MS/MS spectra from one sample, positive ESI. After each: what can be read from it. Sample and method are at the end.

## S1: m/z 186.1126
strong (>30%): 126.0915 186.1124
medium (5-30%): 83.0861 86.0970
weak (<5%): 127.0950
The ion is C9H16NO3+. Confidence 0.99. Retention 2.6 min.
Peaks:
186.1124 precursor
126.0915 C7H12NO+ loss of C2H4O2
86.0970 C5H12N+
83.0861 C6H11+

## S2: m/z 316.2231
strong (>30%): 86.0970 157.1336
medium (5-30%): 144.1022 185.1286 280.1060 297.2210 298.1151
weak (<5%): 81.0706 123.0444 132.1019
C15H30N3O4+; most likely C15H29N3O4 as [M+H]+. No structure assigned. Confidence 0.97. Retention 2.6 min.
Candidates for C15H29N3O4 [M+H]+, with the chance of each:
0.08 Ala-Ile-Ile, CCC(C)C(NC(=O)C(NC(=O)C(C)N)C(C)CC)C(=O)O
0.06 Ala-Ile-Leu, CCC(C)C(NC(=O)C(C)N)C(=O)NC(CC(C)C)C(=O)O
0.05 Ala-Leu-Ile, CCC(C)C(NC(=O)C(CC(C)C)NC(=O)C(C)N)C(=O)O
0.03 Ala-Leu-Leu, CC(C)CC(NC(=O)C(CC(C)C)NC(=O)C(C)N)C(=O)O
0.78 other
Peaks:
185.1286 C9H17N2O2+
157.1336 C8H17N2O+
144.1022 C7H14NO2+
132.1019 C6H14NO2+
123.0444 C7H7O2+
86.0970 C5H12N+
81.0706 C6H9+

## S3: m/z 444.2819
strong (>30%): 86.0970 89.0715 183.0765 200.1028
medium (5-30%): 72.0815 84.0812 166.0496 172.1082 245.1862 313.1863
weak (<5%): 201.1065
C20H38N5O6+; most likely C20H37N5O6 as [M+H]+. No structure assigned. Confidence 0.99. Retention 2.6 min.
Candidates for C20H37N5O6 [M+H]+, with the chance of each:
0.07 CC(C)CC(NC(=O)C(CC(C)C)NC(=O)C(CCC(N)=O)NC(=O)C(C)N)C(=O)O (in silico)
0.03 CCC(C)C(NC(=O)C(CC(C)C)NC(=O)C(CCC(N)=O)NC(=O)C(C)N)C(=O)O (in silico)
0.90 other
Peaks:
245.1862 C12H25N2O3+
200.1028 C8H14N3O3+
183.0765 C8H11N2O3+
172.1082 C7H14N3O2+
166.0496 C8H8NO3+
89.0715 C3H9N2O+
86.0970 C5H12N+
84.0812 C5H10N+
72.0815 C4H10N+

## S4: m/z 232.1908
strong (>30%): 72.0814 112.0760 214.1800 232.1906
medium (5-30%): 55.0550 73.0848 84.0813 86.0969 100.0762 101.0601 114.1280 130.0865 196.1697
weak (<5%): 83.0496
C12H26NO3+; most likely C12H25NO3 as [M+H]+. No structure assigned. Confidence 0.99. Retention 2.6 min.
Peaks:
232.1906 precursor
214.1800 C12H24NO2+ loss of H2O
196.1697 C12H22NO+ loss of 2 H2O
130.0865 C6H12NO2+
114.1280 C7H16N+
112.0760 C6H10NO+
101.0601 C5H9O2+
100.0762 C5H10NO+
86.0969 C5H12N+
84.0813 C5H10N+
83.0496 C5H7O+
72.0814 C4H10N+
55.0550 C4H7+

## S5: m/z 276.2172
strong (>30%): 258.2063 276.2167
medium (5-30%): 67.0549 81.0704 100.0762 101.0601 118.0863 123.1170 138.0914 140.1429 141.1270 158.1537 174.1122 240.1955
C14H30NO4+; most likely C14H29NO4 as [M+H]+. No structure assigned. Confidence 0.95. Retention 2.7 min.
Peaks:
276.2167 precursor
258.2063 C14H28NO3+ loss of H2O
240.1955 C14H26NO2+ loss of 2 H2O
174.1122 C8H16NO3+
158.1537 C9H20NO+
141.1270 C9H17O+
140.1429 C9H18N+
138.0914 C8H12NO+
123.1170 C9H15+
118.0863 C5H12NO2+
101.0601 C5H9O2+
100.0762 C5H10NO+
81.0704 C6H9+
67.0549 C5H7+

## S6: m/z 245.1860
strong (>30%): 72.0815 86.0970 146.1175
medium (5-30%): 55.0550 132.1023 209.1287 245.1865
The ion is C12H25N2O3+. Class: Carboxylic acids and derivatives. Confidence 1.00. Retention 2.7 min.
Peaks:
245.1865 precursor
146.1175 C7H16NO2+ loss of C5H9NO
132.1023 C6H14NO2+
86.0970 C5H12N+
72.0815 C4H10N+
55.0550 C4H7+

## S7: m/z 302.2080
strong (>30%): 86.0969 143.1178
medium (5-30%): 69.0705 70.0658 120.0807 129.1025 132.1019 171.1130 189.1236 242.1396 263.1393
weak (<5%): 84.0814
C14H28N3O4+; most likely C14H27N3O4 as [M+H]+. No structure assigned. Confidence 0.96. Retention 2.7 min.
Candidates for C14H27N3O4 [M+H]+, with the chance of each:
0.17 Gly-Ile-Ile, CCC(C)C(NC(=O)C(NC(=O)CN)C(C)CC)C(=O)O
0.05 Gly-Leu-Ile, CCC(C)C(NC(=O)C(CC(C)C)NC(=O)CN)C(=O)O
0.04 Gly-Ile-Leu, CCC(C)C(NC(=O)CN)C(=O)NC(CC(C)C)C(=O)O
0.74 other
Peaks:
242.1396 C12H20NO4+ loss of C2H8N2
189.1236 C8H17N2O3+
171.1130 C8H15N2O2+
143.1178 C7H15N2O+
132.1019 C6H14NO2+
129.1025 C6H13N2O+
120.0807 C8H10N+
86.0969 C5H12N+
84.0814 C5H10N+
70.0658 C4H8N+
69.0705 C5H9+

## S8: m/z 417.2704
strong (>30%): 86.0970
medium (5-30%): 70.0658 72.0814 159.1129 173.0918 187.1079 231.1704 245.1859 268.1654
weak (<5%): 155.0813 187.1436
C19H37N4O6+; most likely C19H36N4O6 as [M+H]+. No structure assigned. Class: Polypeptides. Confidence 0.97. Retention 2.7 min.
Candidates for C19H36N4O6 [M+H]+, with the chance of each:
0.07 CCC(C)C(NC(=O)C(CC(C)C)NC(=O)C(NC(=O)C(C)N)C(C)O)C(=O)O (in silico)
0.04 CCC(C)C(NC(=O)C(NC(=O)C(C)N)C(C)O)C(=O)NC(CC(C)C)C(=O)O (in silico)
0.03 CCC(C)C(NC(=O)C(NC(=O)C(NC(=O)C(C)N)C(C)O)C(C)CC)C(=O)O (in silico)
0.86 other
Peaks:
268.1654 C13H22N3O3+
245.1859 C12H25N2O3+
231.1704 C11H23N2O3+
187.1436 C9H19N2O2+
187.1079 C8H15N2O3+
173.0918 C7H13N2O3+
159.1129 C7H15N2O2+
155.0813 C7H11N2O2+
86.0970 C5H12N+
72.0814 C4H10N+
70.0658 C4H8N+

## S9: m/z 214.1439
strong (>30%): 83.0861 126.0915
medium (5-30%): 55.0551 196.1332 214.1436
The ion is C11H20NO3+. Confidence 1.00. Retention 2.7 min.
Peaks:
214.1436 precursor
196.1332 C11H18NO2+ loss of H2O
126.0915 C7H12NO+ loss of C4H8O2
83.0861 C6H11+
55.0551 C4H7+

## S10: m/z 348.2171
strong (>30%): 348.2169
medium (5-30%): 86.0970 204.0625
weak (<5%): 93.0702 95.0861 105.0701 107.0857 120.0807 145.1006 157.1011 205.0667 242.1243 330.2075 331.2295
The ion is C20H30NO4+. Confidence 0.95. Retention 2.8 min.
Candidates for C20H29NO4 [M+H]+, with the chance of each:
0.22 CC12CCC3C(CCC45OC4C(=O)C(C(N)=O)CC35C)C1CCC2O
0.14 CC12CCC3C(CCC45OC4C(O)=C(C(N)=O)CC35C)C1CCC2O
0.64 other
Peaks:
348.2169 precursor
330.2075 C20H28NO3+ loss of H2O
157.1011 C12H13+
145.1006 C11H13+
120.0807 C8H10N+
107.0857 C8H11+
105.0701 C8H9+
95.0861 C7H11+
93.0702 C7H9+
86.0970 C5H12N+

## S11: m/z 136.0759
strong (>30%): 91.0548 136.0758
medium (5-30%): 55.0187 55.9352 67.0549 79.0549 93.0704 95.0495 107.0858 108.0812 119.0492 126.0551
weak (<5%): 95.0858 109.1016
The ion is C8H10NO+. Confidence 1.00. Retention 2.9 min.
Peaks:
136.0758 precursor
119.0492 C8H7O+ loss of NH3
108.0812 C7H10N+ loss of CO
95.0495 C6H7O+ loss of C2H3N
93.0704 C7H9+ loss of HNCO
91.0548 C7H7+ loss of CH3NO
79.0549 C6H7+ loss of C2H3NO
67.0549 C5H7+ loss of C3H3NO
55.0187 C3H3O+ loss of C5H7N

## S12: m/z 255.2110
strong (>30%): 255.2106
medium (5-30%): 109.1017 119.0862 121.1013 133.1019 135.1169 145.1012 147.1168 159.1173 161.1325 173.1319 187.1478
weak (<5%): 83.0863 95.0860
The ion is C19H27+. Class: Steroids and steroid derivatives. Confidence 1.00. Retention 2.9 min.
Candidates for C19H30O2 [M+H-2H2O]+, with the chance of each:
0.25 androst-5-en-3beta,17beta-diol, CC12CCC(O)CC1=CCC1C2CCC2(C)C(O)CCC12
0.04 CC12CCCCC1=CC(O)C1C2CCC2(C)C(O)CCC12
0.03 CC12CCCC1C1C(O)CC3=CC(O)CCC3(C)C1CC2 (in silico)
0.68 other
Peaks:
255.2106 precursor
187.1478 C14H19+ loss of C5H8
173.1319 C13H17+ loss of C6H10
161.1325 C12H17+ loss of C7H10
159.1173 C12H15+ loss of C7H12
147.1168 C11H15+
145.1012 C11H13+
135.1169 C10H15+
133.1019 C10H13+
121.1013 C9H13+
119.0862 C9H11+
109.1017 C8H13+
95.0860 C7H11+
83.0863 C6H11+

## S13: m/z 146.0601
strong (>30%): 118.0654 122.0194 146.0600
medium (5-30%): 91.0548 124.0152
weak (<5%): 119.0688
The ion is C9H8NO+. Class: Indoles and derivatives. Confidence 1.00. Retention 2.9 min.
Peaks:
146.0600 precursor
118.0654 C8H8N+ loss of CO
91.0548 C7H7+ loss of C2HNO

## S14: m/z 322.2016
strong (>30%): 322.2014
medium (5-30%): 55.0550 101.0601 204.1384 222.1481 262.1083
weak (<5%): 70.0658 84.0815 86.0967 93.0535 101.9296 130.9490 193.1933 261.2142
The ion is C18H28NO4+. Confidence 1.00. Retention 2.9 min.
Peaks:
322.2014 precursor
204.1384 C13H18NO+
101.0601 C5H9O2+
86.0967 C5H12N+
84.0815 C5H10N+
70.0658 C4H8N+
55.0550 C4H7+

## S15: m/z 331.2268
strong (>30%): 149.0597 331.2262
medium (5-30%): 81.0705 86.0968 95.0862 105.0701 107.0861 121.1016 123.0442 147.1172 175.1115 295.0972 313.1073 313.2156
The ion is best explained as C21H31O3+. Retention 2.9 min.
Peaks:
331.2262 precursor
175.1115 C12H15O+
149.0597 C9H9O2+
147.1172 C11H15+
123.0442 C7H7O2+
121.1016 C9H13+
107.0861 C8H11+
105.0701 C8H9+
95.0862 C7H11+
81.0705 C6H9+

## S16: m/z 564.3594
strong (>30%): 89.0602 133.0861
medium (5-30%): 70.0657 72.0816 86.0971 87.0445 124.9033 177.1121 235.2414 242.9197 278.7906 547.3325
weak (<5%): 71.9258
dodecaethylene glycol, OCCOCCOCCOCCOCCOCCOCCOCCOCCOCCOCCOCCO; C24H50O13, [M+NH4]+. No standard was run. Class: Organooxygen compounds. Confidence 0.95. Retention 3.0 min.
Candidates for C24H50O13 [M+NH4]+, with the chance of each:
0.95 dodecaethylene glycol, OCCOCCOCCOCCOCCOCCOCCOCCOCCOCCOCCOCCO
0.05 other
Peaks:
547.3325 C24H51O13+ loss of NH3
177.1121 C8H17O4+ (*CCOCCOCCOCCO)
133.0861 C6H13O3+ (*CCOCCOCCO)
89.0602 C4H9O2+ (*CCOCCO)
87.0445 C4H7O2+

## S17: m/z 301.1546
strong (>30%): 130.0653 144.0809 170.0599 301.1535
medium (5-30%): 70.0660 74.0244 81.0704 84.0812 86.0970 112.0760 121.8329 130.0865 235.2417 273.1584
The ion is C17H21N2O3+. Confidence 0.99. Retention 3.0 min.
Peaks:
301.1535 precursor
170.0599 C11H8NO+
144.0809 C10H10N+
130.0865 C6H12NO2+
130.0653 C9H8N+
112.0760 C6H10NO+
86.0970 C5H12N+
84.0812 C5H10N+
81.0704 C6H9+
74.0244 C2H4NO2+
70.0660 C4H8N+

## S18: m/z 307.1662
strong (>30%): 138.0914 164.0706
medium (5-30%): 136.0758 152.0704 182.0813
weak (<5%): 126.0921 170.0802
The ion is C16H23N2O4+. Confidence 0.99. Retention 3.0 min.
Peaks:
182.0813 C9H12NO3+
164.0706 C9H10NO2+
152.0704 C8H10NO2+
138.0914 C8H12NO+
136.0758 C8H10NO+
126.0921 C7H12NO+

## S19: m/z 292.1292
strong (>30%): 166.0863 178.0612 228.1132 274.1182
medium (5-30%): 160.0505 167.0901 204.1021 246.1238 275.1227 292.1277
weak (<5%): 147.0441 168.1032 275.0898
C14H18N3O4+; most likely C14H17N3O4 as [M+H]+. No structure assigned. Confidence 0.89. Retention 3.0 min.
Peaks:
292.1277 precursor
274.1182 C14H16N3O3+ loss of H2O
246.1238 C13H16N3O2+ loss of CH2O2
228.1132 C13H14N3O+ loss of CH2O2 + H2O
204.1021 C12H14NO2+ loss of C2H4N2O2
178.0612 C8H8N3O2+
166.0863 C9H12NO2+
160.0505 C8H6N3O+
147.0441 C9H7O2+

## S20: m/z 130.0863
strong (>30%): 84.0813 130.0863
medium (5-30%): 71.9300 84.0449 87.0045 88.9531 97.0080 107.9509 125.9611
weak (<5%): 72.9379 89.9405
C6H12NO2+; most likely C6H11NO2 as [M+H]+. No structure assigned. Class: Carboxylic acids and derivatives. Confidence 0.98. Retention 3.1 min.
Candidates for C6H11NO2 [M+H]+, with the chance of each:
0.37 Pipecolic acid, O=C(O)C1CCCCN1
0.04 N-Methyl-L-proline, CN1CCCC1C(=O)O
0.59 other
Peaks:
130.0863 precursor
84.0813 C5H10N+ loss of CH2O2
84.0449 C4H6NO+ loss of C2H6O

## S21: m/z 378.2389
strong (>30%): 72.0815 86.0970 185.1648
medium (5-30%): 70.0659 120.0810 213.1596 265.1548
C20H32N3O4+; most likely C20H31N3O4 as [M+H]+. No structure assigned. Class: Polypeptides. Confidence 0.99. Retention 3.1 min.
Candidates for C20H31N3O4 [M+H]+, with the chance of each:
0.44 Ile-Val-Phe, CCC(C)C(N)C(=O)NC(C(=O)NC(Cc1ccccc1)C(=O)O)C(C)C
0.04 Leu-Val-Phe, CC(C)CC(N)C(=O)NC(C(=O)NC(Cc1ccccc1)C(=O)O)C(C)C
0.03 Val-Ile-Phe, CCC(C)C(NC(=O)C(N)C(C)C)C(=O)NC(Cc1ccccc1)C(=O)O
0.49 other
Peaks:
265.1548 C14H21N2O3+
213.1596 C11H21N2O2+
185.1648 C10H21N2O+
120.0810 C8H10N+
86.0970 C5H12N+
72.0815 C4H10N+
70.0659 C4H8N+

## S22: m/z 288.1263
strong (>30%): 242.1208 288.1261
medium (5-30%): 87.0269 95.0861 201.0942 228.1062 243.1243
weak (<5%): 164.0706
The ion is C13H22NO4S+. Class: Carboxylic acids and derivatives. Confidence 0.91. Retention 3.1 min.
Peaks:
288.1261 precursor
242.1208 C12H20NO2S+ loss of CH2O2
228.1062 C11H18NO2S+ loss of C2H4O2
201.0942 C10H17O2S+ loss of C3H5NO2
164.0706 C9H10NO2+
95.0861 C7H11+
87.0269 C4H7S+

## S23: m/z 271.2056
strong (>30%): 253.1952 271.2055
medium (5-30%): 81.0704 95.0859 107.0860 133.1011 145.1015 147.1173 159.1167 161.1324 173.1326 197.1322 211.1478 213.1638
The ion is C19H27O+. Class: Steroids and steroid derivatives. Confidence 1.00. Retention 3.1 min.
Peaks:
271.2055 precursor
253.1952 C19H25+ loss of H2O
213.1638 C16H21+ loss of C3H6O
211.1478 C16H19+ loss of C3H8O
197.1322 C15H17+ loss of C4H10O
173.1326 C13H17+ loss of C6H10O
161.1324 C12H17+
159.1167 C12H15+
147.1173 C11H15+
145.1015 C11H13+
133.1011 C10H13+
107.0860 C8H11+
95.0859 C7H11+
81.0704 C6H9+

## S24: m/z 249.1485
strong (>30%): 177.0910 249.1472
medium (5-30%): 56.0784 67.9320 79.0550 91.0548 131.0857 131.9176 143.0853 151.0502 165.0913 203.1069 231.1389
No annotation. Retention 3.1 min.

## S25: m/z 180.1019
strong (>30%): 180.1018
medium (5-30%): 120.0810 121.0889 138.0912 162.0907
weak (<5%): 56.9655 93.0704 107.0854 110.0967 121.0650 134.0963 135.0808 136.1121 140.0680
The ion is C10H14NO2+. Confidence 0.99. Retention 3.2 min.
Peaks:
180.1018 precursor
162.0907 C10H12NO+ loss of H2O
138.0912 C8H12NO+ loss of C2H2O
136.1121 C9H14N+ loss of CO2
135.0808 C9H11O+ loss of CH3NO
134.0963 C9H12N+ loss of CH2O2
121.0889 C8H11N+•
121.0650 C8H9O+ loss of C2H5NO
120.0810 C8H10N+ loss of C2H4O2
110.0967 C7H12N+ loss of C3H2O2
107.0854 C8H11+ loss of C2H3NO2
93.0704 C7H9+ loss of C3H5NO2

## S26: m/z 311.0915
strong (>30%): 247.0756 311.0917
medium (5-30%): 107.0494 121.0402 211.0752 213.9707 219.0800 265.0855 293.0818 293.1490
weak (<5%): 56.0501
C18H15O5+; most likely C18H14O5 as [M+H]+. No structure assigned. Confidence 0.93. Retention 3.2 min.
Peaks:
311.0917 precursor
293.0818 C18H13O4+ loss of H2O
265.0855 C17H13O3+ loss of CH2O2
247.0756 C17H11O2+ loss of CH2O2 + H2O
219.0800 C16H11O+ loss of C2H4O4
211.0752 C14H11O2+
107.0494 C7H7O+

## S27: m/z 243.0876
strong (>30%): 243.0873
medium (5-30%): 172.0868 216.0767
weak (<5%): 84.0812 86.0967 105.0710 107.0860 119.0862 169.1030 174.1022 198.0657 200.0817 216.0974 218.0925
lumichrome, Cc1cc2nc3[nH]c(=O)[nH]c(=O)c3nc2cc1C; C12H10N4O2, [M+H]+. No standard was run. Class: Pteridines and derivatives. Confidence 0.93. Retention 3.2 min.
Candidates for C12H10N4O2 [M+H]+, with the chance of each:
0.93 lumichrome, Cc1cc2nc3[nH]c(=O)[nH]c(=O)c3nc2cc1C
0.07 other
Peaks:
243.0873 precursor
216.0767 C11H10N3O2+ loss of HCN
200.0817 C11H10N3O+ loss of HNCO
198.0657 C11H8N3O+ loss of CH3NO
172.0868 C10H10N3+ loss of C2HNO2
119.0862 C9H11+
105.0710 C8H9+

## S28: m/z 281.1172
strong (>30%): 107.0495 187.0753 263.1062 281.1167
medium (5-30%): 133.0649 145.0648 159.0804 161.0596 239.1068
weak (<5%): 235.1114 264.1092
The ion is C18H17O3+. Confidence 1.00. Retention 3.2 min.
Peaks:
281.1167 precursor
263.1062 C18H15O2+ loss of H2O
239.1068 C16H15O2+ loss of C2H2O
235.1114 C17H15O+ loss of CH2O2
187.0753 C12H11O2+ loss of C6H6O
161.0596 C10H9O2+
159.0804 C11H11O+
145.0648 C10H9O+
133.0649 C9H9O+
107.0495 C7H7O+

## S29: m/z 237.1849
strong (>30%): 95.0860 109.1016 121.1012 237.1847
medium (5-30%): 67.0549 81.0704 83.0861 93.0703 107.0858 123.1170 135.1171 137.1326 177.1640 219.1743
The ion is C15H25O2+. Confidence 1.00. Retention 3.2 min.
Candidates, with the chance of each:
0.07 farnesoic acid, CC(C)=CCCC(C)=CCCC(C)=CC(=O)O as [M+H]+
0.03 CC(=CC(=O)O)CCC1C(C)(C)CCCC1(C)O as [M+H-H2O]+
0.90 other
Peaks:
237.1847 precursor
219.1743 C15H23O+ loss of H2O
177.1640 C13H21+ loss of C2H4O2
137.1326 C10H17+
135.1171 C10H15+
123.1170 C9H15+
121.1012 C9H13+
109.1016 C8H13+
107.0858 C8H11+
95.0860 C7H11+
93.0703 C7H9+
83.0861 C6H11+
81.0704 C6H9+
67.0549 C5H7+

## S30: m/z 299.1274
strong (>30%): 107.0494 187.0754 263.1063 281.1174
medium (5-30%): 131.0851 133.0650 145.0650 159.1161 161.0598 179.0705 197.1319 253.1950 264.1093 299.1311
[M+H]+ of C18H18O4. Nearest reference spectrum Enterolactone, O=C1OCC(Cc2cccc(O)c2)C1Cc1cccc(O)c1; the fit is partial, so an isomer is as likely. Belongs to Furanoid lignans. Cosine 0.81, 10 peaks. Retention 3.3 min.
Peaks:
299.1311 precursor
281.1174 C18H17O3+ loss of H2O
263.1063 C18H15O2+ loss of 2 H2O
187.0754 C12H11O2+
179.0705 C10H11O3+
161.0598 C10H9O2+
145.0650 C10H9O+
133.0650 C9H9O+
107.0494 C7H7O+

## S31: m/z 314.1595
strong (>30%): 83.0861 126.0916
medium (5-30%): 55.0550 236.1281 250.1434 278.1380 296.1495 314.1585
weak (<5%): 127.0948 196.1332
The ion is C15H24NO6+. Class: Carboxylic acids and derivatives. Confidence 0.97. Retention 3.3 min.
Peaks:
314.1585 precursor
296.1495 C15H22NO5+ loss of H2O
250.1434 C14H20NO3+ loss of CH2O2 + H2O
236.1281 C13H18NO3+ loss of C2H6O3
196.1332 C11H18NO2+
126.0916 C7H12NO+
83.0861 C6H11+
55.0550 C4H7+

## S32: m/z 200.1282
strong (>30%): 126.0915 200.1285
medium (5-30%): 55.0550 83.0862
C10H18NO3+; most likely C10H17NO3 as [M+H]+. No structure assigned. Confidence 0.96. Retention 3.3 min.
Peaks:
200.1285 precursor
126.0915 C7H12NO+ loss of C3H6O2
83.0862 C6H11+
55.0550 C4H7+

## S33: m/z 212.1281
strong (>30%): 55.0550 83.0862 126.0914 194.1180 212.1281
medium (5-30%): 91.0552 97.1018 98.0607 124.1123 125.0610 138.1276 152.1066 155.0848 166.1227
The ion is C11H18NO3+. Confidence 1.00. Retention 3.3 min.
Peaks:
212.1281 precursor
194.1180 C11H16NO2+ loss of H2O
166.1227 C10H16NO+ loss of CH2O2
152.1066 C9H14NO+ loss of C2H4O2
138.1276 C9H16N+ loss of C2H2O3
126.0914 C7H12NO+ loss of C4H6O2
124.1123 C8H14N+ loss of C3H4O3
98.0607 C5H8NO+
97.1018 C7H13+
91.0552 C7H7+
83.0862 C6H11+
55.0550 C4H7+

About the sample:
Species: Rattus norvegicus
Acquired on: Q Exactive
Sample: sleep: sleep deprivation; extract: methanol-water methanol-water (1:1); strain: Sprague Dawley; latitude and longitude as deposited: 42.06 N, 87.67 W; material: feces; method: C18 reverse phase, positive mode, Q Exactive; treatment: control diet; time: time point 3
Project: ONR Primary - Stool and Plasma
